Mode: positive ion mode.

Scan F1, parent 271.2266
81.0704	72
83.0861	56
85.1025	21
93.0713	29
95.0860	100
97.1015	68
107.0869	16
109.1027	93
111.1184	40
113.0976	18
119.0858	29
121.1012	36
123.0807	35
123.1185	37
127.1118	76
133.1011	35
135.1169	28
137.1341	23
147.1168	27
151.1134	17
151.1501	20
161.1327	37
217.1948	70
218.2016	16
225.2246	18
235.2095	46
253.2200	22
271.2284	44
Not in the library, but it fragments like 12-Hydroxy lauric acid (O=C(O)CCCCCCCCCCCO) offset by +54.0470 = +C4H6. Likely C16H30O3, observed as [M+H]+. The scaffold is a hypothesis. RT 383 s.
Peak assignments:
  271.2284 C16H31O3+ precursor
  253.2200 C16H29O2+ loss of H2O
  217.1948 C16H25+ loss of 3 H2O
  151.1501 C11H19+
  147.1168 C11H15+
  137.1341 C10H17+
  135.1169 C10H15+
  127.1118 C8H15O+
  123.1185 C9H15+
  121.1012 C9H13+
  113.0976 C7H13O+
  111.1184 C8H15+
  109.1027 C8H13+
  107.0869 C8H11+
  97.1015 C7H13+
  95.0860 C7H11+
  93.0713 C7H9+
  85.1025 C6H13+
  83.0861 C6H11+
  81.0704 C6H9+

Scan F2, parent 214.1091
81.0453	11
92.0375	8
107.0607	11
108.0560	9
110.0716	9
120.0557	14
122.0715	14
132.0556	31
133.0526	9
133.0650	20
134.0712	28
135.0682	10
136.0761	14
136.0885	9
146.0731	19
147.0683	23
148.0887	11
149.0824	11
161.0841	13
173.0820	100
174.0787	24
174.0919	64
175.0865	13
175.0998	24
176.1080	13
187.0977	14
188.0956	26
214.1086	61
Composition C11H12N5+; not identified further. RT 642 s.
Peak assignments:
  214.1086 C11H12N5+ precursor
  188.0956 C9H10N5+ loss of C2H2
  187.0977 C10H11N4+ loss of HCN
  175.0998 C9H11N4+ loss of C2HN
  174.0787 C8H8N5+ loss of C3H4
  173.0820 C9H9N4+ loss of C2H3N
  161.0841 C8H9N4+ loss of C3H3N
  149.0824 C7H9N4+ loss of C4H3N
  148.0887 C8H10N3+ loss of C3H2N2
  147.0683 C7H7N4+ loss of C4H5N
  146.0731 C8H8N3+ loss of C3H4N2
  136.0885 C7H10N3+ loss of C4H2N2
  135.0682 C6H7N4+ loss of C5H5N
  134.0712 C7H8N3+ loss of C4H4N2
  133.0526 C6H5N4+ loss of C5H7N
  132.0556 C7H6N3+ loss of C4H6N2
  122.0715 C6H8N3+ loss of C5H4N2
  120.0557 C6H6N3+ loss of C5H6N2
  110.0716 C5H8N3+
  108.0560 C5H6N3+
  107.0607 C6H7N2+
  81.0453 C4H5N2+

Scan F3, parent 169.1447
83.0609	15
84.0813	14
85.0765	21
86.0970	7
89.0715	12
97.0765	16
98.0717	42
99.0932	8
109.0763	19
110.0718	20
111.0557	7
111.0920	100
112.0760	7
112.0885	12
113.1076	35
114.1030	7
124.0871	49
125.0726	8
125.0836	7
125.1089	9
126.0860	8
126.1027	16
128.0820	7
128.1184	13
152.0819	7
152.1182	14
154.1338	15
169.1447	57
Composition C8H17N4+; not identified further. RT 651 s.
Peak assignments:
  169.1447 C8H17N4+ precursor
  152.1182 C8H14N3+ loss of NH3
  128.1184 C6H14N3+ loss of C2H3N
  126.1027 C6H12N3+ loss of C2H5N
  125.1089 C7H13N2+ loss of CH4N2
  125.0836 C5H9N4+ loss of C3H8
  124.0871 C6H10N3+ loss of C2H7N
  114.1030 C5H12N3+ loss of C3H5N
  113.1076 C6H13N2+ loss of C2H4N2
  112.0885 C5H10N3+ loss of C3H7N
  111.0920 C6H11N2+ loss of C2H6N2
  110.0718 C5H8N3+ loss of C3H9N
  109.0763 C6H9N2+ loss of C2H8N2
  99.0932 C5H11N2+ loss of C3H6N2
  98.0717 C4H8N3+ loss of C4H9N
  97.0765 C5H9N2+ loss of C3H8N2
  86.0970 C5H12N+ loss of C3H5N3
  85.0765 C4H9N2+ loss of C4H8N2
  84.0813 C5H10N+ loss of C3H7N3
  83.0609 C4H7N2+ loss of C4H10N2

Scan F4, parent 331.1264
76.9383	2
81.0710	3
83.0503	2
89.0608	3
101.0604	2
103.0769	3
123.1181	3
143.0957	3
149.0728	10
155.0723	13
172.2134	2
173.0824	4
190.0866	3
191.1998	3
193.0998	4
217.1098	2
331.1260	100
Composition C15H20N2NaO5+; not identified further. This ion alone may not settle the call. RT 212 s.
Peak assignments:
  331.1260 C15H20N2NaO5+ precursor
  217.1098 C10H17O5+
  173.0824 C8H13O4+
  149.0728 C8H9N2O+
  123.1181 C9H15+
  103.0769 C5H11O2+
  101.0604 C5H9O2+
  89.0608 C4H9O2+
  83.0503 C5H7O+
  81.0710 C6H9+

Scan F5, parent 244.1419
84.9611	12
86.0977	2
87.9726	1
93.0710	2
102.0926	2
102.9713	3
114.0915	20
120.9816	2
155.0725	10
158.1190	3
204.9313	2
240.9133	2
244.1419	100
Ion C12H19N3NaO+, likely [M+Na]+ of C12H19N3O; structure open. This ion alone may not settle the call. RT 120 s.
Peak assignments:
  244.1419 C12H19N3NaO+ precursor
  114.0915 C6H12NO+
  102.0926 C5H12NO+
  93.0710 C7H9+
  86.0977 C5H12N+

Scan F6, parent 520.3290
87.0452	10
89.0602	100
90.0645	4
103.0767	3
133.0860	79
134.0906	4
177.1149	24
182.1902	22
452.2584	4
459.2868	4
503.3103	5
Composition C22H50NO12+; not identified further. Likely class: Organooxygen compounds. RT 151 s.
Peak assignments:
  503.3103 C22H47O12+ loss of NH3
  459.2868 C20H43O11+ loss of C2H7NO
  182.1902 C12H24N+
  89.0602 C4H9O2+
  87.0452 C4H7O2+

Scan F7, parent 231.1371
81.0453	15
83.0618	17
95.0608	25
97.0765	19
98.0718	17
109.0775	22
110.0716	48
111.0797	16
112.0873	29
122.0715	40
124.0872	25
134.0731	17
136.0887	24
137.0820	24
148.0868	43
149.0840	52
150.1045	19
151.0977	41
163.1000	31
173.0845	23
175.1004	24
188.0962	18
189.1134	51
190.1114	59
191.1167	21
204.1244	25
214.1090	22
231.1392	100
Composition C11H15N6+; not identified further. This ion alone may not settle the call. RT 645 s.
Peak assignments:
  214.1090 C11H12N5+ loss of NH3
  204.1244 C10H14N5+ loss of HCN
  190.1114 C9H12N5+ loss of C2H3N
  189.1134 C10H13N4+ loss of CH2N2
  175.1004 C9H11N4+ loss of C2H4N2
  173.0845 C9H9N4+ loss of C2H6N2
  163.1000 C8H11N4+ loss of C3H4N2
  151.0977 C7H11N4+ loss of C4H4N2
  150.1045 C8H12N3+ loss of C3H3N3
  149.0840 C7H9N4+ loss of C4H6N2
  148.0868 C8H10N3+ loss of C3H5N3
  137.0820 C6H9N4+ loss of C5H6N2
  136.0887 C7H10N3+ loss of C4H5N3
  134.0731 C7H8N3+ loss of C4H7N3
  124.0872 C6H10N3+
  122.0715 C6H8N3+
  112.0873 C5H10N3+
  110.0716 C5H8N3+
  109.0775 C6H9N2+
  98.0718 C4H8N3+
  97.0765 C5H9N2+
  95.0608 C5H7N2+
  83.0618 C4H7N2+
  81.0453 C4H5N2+

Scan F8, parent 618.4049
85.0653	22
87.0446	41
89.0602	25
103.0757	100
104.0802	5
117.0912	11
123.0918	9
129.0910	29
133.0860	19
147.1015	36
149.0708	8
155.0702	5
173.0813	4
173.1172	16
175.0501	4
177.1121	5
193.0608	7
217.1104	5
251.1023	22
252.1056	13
Composition C28H60NO13+; not identified further. Likely class: Organooxygen compounds. RT 215 s.
Peak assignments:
  252.1056 C16H14NO2+
  177.1121 C8H17O4+
  173.1172 C9H17O3+
  147.1015 C7H15O3+
  129.0910 C7H13O2+
  117.0912 C6H13O2+
  103.0757 C5H11O2+
  89.0602 C4H9O2+
  87.0446 C4H7O2+
  85.0653 C5H9O+

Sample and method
Organism: Homo sapiens
MS platform: Q Exactive
Study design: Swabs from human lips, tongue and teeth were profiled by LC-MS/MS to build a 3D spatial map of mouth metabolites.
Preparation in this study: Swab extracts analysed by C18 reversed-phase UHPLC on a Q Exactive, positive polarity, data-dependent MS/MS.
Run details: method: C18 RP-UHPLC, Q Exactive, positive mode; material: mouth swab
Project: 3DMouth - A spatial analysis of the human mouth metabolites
Tags: Human, Swab, Mouth, Teeth
MassIVE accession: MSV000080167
